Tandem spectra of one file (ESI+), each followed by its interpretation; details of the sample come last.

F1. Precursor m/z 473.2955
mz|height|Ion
244.1359|10.7|
243.1340|66.0|C11H19N2O4+
231.1699|21.4|C11H23N2O3+
229.1541|7.4|C11H21N2O3+
216.1419|14.0|
215.1393|100.0|C10H19N2O3+
211.1436|5.4|C11H19N2O2+
197.1291|17.3|C10H17N2O2+
183.1487|11.5|C10H19N2O+
129.1019|7.9|C6H13N2O+
118.0864|8.2|C5H12NO2+
110.0710|6.2|C5H8N3+
102.0545|8.9|C4H8NO2+
86.0973|25.4|C5H12N+
-> Likely formula C22H40N4O7 ([M+H]+, ion C22H41N4O7+). Retention 201 s.

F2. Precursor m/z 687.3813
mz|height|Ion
687.3830|22.1|C33H51N8O8+ (precursor)
572.3192|45.7|
544.3243|19.7|
459.2349|30.6|
363.1849|16.4|
362.1819|75.2|
326.2070|49.0|
251.1497|19.0|
249.0987|100.0|
229.1551|82.6|C11H21N2O3+
221.1024|35.4|
211.1437|95.9|
183.1496|79.4|C10H19N2O+
116.0714|18.0|C5H10NO2+
-> Likely formula C33H50N8O8 ([M+H]+, ion C33H51N8O8+). Retention 221 s.
Ranked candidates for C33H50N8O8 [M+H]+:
CC(C)CC(NC(=O)C1CCCN1C(=O)C(CC(C)C)NC(=O)C(Cc1cnc[nH]1)NC(=O)C1CCC(=O)N1)C(=O)N1CCCC1C(=O)O (in silico), p=0.07
CCC(C)C(NC(=O)C1CCCN1C(=O)C(CC(C)C)NC(=O)C(Cc1cnc[nH]1)NC(=O)C1CCC(=O)N1)C(=O)N1CCCC1C(=O)O (in silico), p=0.05
something else, p=0.88

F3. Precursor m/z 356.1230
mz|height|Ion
338.1169|10.7|C18H16N3O4+ loss of H2O
311.1216|11.8|
310.1177|48.9|C17H16N3O3+ loss of CH2O2
292.1073|100.0|C17H14N3O2+ loss of CH2O2 + H2O
265.1131|11.8|
264.1112|42.5|
213.0667|48.8|C12H9N2O2+
211.0507|16.3|C12H7N2O2+
195.0546|59.5|C12H7N2O+
186.0754|10.8|
185.0721|76.5|C11H9N2O+
183.0552|10.4|C11H7N2O+
168.0667|11.7|
167.0614|51.7|C11H7N2+
-> Likely formula C18H17N3O5 ([M+H]+, ion C18H18N3O5+). Retention 302 s.
Ranked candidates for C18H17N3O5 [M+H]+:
CC(C)C(NC(=O)c1nc(C(=O)O)cc2c1[nH]c1ccccc12)C(=O)O (in silico), p=0.21
something else, p=0.79

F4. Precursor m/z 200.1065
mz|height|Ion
200.1029|14.6|
198.1809|8.6|
185.0909|11.5|
181.0882|8.0|
158.0992|8.1|
157.0895|11.6|
155.0769|16.7|
153.0687|12.9|C12H9+ loss of CH5NO
136.0659|8.0|
130.0640|12.3|C9H8N+ loss of C4H6O
109.0523|100.0|
108.0429|17.3|C6H6NO+ loss of C7H8
107.0725|13.0|
80.0491|8.6|C5H6N+
-> Likely formula C13H13NO ([M+H]+, ion C13H14NO+). Retention 317 s.

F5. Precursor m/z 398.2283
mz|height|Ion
325.1230|8.9|
258.2127|13.8|
257.2097|100.0|C15H29O3+
230.0596|5.8|
229.1590|6.2|C16H21O+
226.2160|15.3|C14H28NO+
183.1745|14.0|C12H23O+
155.0119|8.5|
133.9701|9.4|
124.0208|5.8|
115.9575|7.4|
109.0989|7.4|
103.0730|7.0|
98.9837|5.9|H4O4P+
-> LPE 12:0, C17H36NO7P, [M+H]+; lysophosphatidylethanolamine by its class-specific fragments. Branching and the place of the chain on the backbone are not determined. Retention 320 s.

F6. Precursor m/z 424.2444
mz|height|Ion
284.2281|20.5|
283.2253|100.0|C17H31O3+
280.1454|14.2|
252.2341|16.8|C16H30NO+
209.1877|7.9|C14H25O+
195.0547|8.2|
191.1794|19.6|C14H23+
153.1277|7.7|C10H17O+
139.1115|14.3|C9H15O+
135.1168|17.3|C10H15+
129.1025|14.9|
121.1002|9.1|C9H13+
107.0841|9.7|C8H11+
93.0723|9.7|
-> Lipid: LPE 14:1 (C19H38NO7P, [M+H]+). Retention 327 s.

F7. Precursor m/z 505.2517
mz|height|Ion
505.2509|86.8|C22H43NaO9P+ (precursor)
487.2441|8.4|C22H41NaO8P+ loss of H2O
431.2126|12.3|C19H37NaO7P+ loss of C3H6O2
413.2042|20.4|
351.2462|11.1|
312.2592|20.4|
311.2574|64.4|
308.9434|5.5|
271.0323|5.4|
269.0369|19.3|
195.0028|100.0|C3H9NaO6P+
176.9923|38.3|C3H7NaO5P+
107.0890|4.9|
91.0574|6.0|
-> Lipid LPG 16:1 (C22H43O9P, [M+Na]+); chains and positions are not fixed. Retention 370 s.

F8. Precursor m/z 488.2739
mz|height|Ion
488.2733|9.4|C22H44NNaO7P+ (precursor)
461.1951|8.1|
446.2342|9.3|
445.2309|39.7|C20H39NaO7P+ loss of C2H5N
443.1830|4.8|
427.2243|5.2|C20H37NaO6P+ loss of C2H7NO
326.2755|28.1|
325.2723|100.0|
195.0026|9.0|C3H9NaO6P+
164.0083|26.1|C2H8NNaO4P+
149.1312|5.5|
135.1165|9.3|C10H15+
121.1009|9.3|C9H13+
120.9655|35.8|
-> Likely formula C22H44NO7P ([M+Na]+, ion C22H44NNaO7P+). Retention 377 s.

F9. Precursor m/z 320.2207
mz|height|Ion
186.8714|4.2|
167.1222|3.9|
166.0848|17.6|C9H12NO2+
163.1223|4.0|
149.0597|8.9|C9H9O2+
147.1187|4.1|
147.0813|3.7|
121.0836|14.6|
120.0807|100.0|C8H10N+
107.0438|5.0|
103.0535|8.1|C8H7+
95.0880|4.1|
93.0724|4.4|
91.0527|9.2|
-> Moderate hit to Phe-C10:0, CCCCCCCCCC(=O)NC(Cc1ccccc1)C(=O)O; C19H29NO3 as [M+H]+. The formula is firmer than the structure. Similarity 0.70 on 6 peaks. Retention 387 s.

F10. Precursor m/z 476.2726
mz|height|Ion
476.2747|7.2|C21H44NNaO7P+ (precursor)
449.1922|8.3|
434.2326|18.2|
433.2310|100.0|C19H39NaO7P+ loss of C2H5N
415.2176|21.4|
353.2650|3.9|C19H38NaO4+
339.2872|14.3|
314.2762|8.5|
313.2721|42.1|C19H37O3+
195.0021|11.6|C3H9NaO6P+
176.9948|7.1|
145.9954|8.5|
120.9666|10.9|
119.0843|4.5|
-> [M+Na]+ of C21H44NO7P. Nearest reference: LPE 16:0; the fit is partial. Branching and the place of the chain on the backbone are not determined. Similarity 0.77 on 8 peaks. Retention 389 s.

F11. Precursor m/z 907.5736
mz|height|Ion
456.2943|6.4|
455.2950|37.4|
454.2909|84.8|
437.2815|8.9|
436.2794|26.9|
394.2387|6.9|
393.2368|11.5|
339.2909|4.8|
315.2818|3.7|
314.2756|20.5|
313.2728|100.0|C19H37O3+
282.2794|5.8|C18H36NO+
216.0625|12.9|C5H15NO6P+
155.0083|5.7|C5H3N2O4+
-> Composition C42H89N2O14P2+; not identified further. Retention 391 s.

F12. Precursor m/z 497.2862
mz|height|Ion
327.2788|4.2|
326.2759|18.4|
325.2729|100.0|C20H37O3+
251.2379|5.0|C17H31O+
233.2244|3.3|
173.0212|6.2|C3H10O6P+
155.0102|15.1|C3H8O5P+
135.1173|3.3|
121.1010|4.0|C9H13+
98.9845|6.3|H4O4P+
95.0862|3.4|
-> Likely formula C23H45O9P ([M+H]+, ion C23H46O9P+). Retention 392 s.

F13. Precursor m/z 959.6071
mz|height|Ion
482.3119|4.6|
481.3105|25.4|
480.3075|100.0|
463.3000|7.7|
462.2957|28.9|
420.2570|3.4|
419.2536|9.5|
341.2939|3.5|
340.2920|20.2|
339.2890|87.6|
308.2939|6.9|C20H38NO+
265.2500|3.3|
216.0630|9.1|C5H15NO6P+
-> Composition C46H93N2O14P2+; not identified further. Retention 399 s.

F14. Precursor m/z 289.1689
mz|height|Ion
215.1760|13.4|
199.1185|18.9|
198.1150|100.0|
197.1098|17.9|C13H13N2+ loss of C7H8
183.1005|18.8|
182.0923|21.5|
180.0838|13.7|
175.1489|9.3|
147.1168|11.8|C11H15+
143.0838|12.4|C11H11+
135.1177|9.5|C10H15+
133.1013|9.9|C10H13+
121.0736|9.6|
106.0671|16.4|C7H8N+
-> Likely formula C20H20N2 ([M+H]+, ion C20H21N2+). Retention 443 s.
Ranked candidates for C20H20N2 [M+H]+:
DTPD, Cc1ccccc1Nc1ccc(Nc2ccccc2C)cc1, p=0.30
Cc1ccc(Nc2ccc(Nc3ccccc3C)cc2)cc1, p=0.17
something else, p=0.53

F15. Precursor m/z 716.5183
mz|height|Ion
577.5068|9.5|
576.5040|33.1|
575.5009|100.0|C37H67O4+
339.2905|6.5|C21H39O3+
321.2369|8.3|
311.2559|6.1|C19H35O3+
308.2962|9.1|C20H38NO+
280.2638|7.1|C18H34NO+
265.2503|11.5|C18H33O+
219.2030|9.8|
149.1302|8.3|
121.1003|8.2|C9H13+
111.1195|7.6|
95.0838|8.3|C7H11+
-> Lipid: PE 34:2 (C39H74NO8P, [M+H]+). Only the total of carbons and double bonds is known. Retention 448 s.

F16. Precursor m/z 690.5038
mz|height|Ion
551.4918|13.8|
550.4890|37.1|
549.4852|100.0|C35H65O4+
311.2570|4.7|C19H35O3+
280.2620|6.7|C18H34NO+
239.2363|7.3|C16H31O+
237.2203|7.8|C16H29O+
149.1323|3.6|
137.1335|4.0|C10H17+
123.1162|7.2|C9H15+
121.1006|4.4|C9H13+
111.0803|3.6|
109.1006|5.4|C8H13+
95.0856|4.3|C7H11+
-> PE 32:1, C37H72NO8P, [M+H]+; phosphatidylethanolamine by its class-specific fragments. Retention 530 s.

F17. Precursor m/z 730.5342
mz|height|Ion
591.5209|11.5|
590.5198|39.4|
589.5172|100.0|C38H69O4+
351.2443|5.7|
339.2839|5.7|
294.2763|7.0|C19H36NO+
265.2513|5.9|C18H33O+
237.2180|11.0|
184.0727|22.2|C5H15NO4P+
164.0068|6.5|
135.1160|8.5|C10H15+
121.1010|7.8|C9H13+
107.0888|5.7|
95.0872|17.9|C7H11+
-> Composition C40H77NO8P+; not identified further. Retention 551 s.

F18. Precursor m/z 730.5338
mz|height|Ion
727.5037|7.2|
591.5211|15.8|
590.5190|41.4|
589.5148|100.0|
586.4839|8.5|C37H64NO4+
426.3625|11.7|
425.3596|29.0|
294.2803|13.9|C19H36NO+
233.2229|7.3|
184.0722|23.4|C5H15NO4P+
164.0088|10.6|
121.1017|9.7|C9H13+
109.1037|9.4|
81.0719|9.4|
-> Composition C40H77NO8P+; not identified further. Retention 583 s.

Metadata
Source given for the study: environmental samples
MS platform: maXis
Preparation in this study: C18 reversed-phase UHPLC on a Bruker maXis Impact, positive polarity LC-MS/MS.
Setting: cave
Material: bacterial isolate
Dataset: Cave Bacteria Metabolic Profiling
Tags: Cave Bacteria
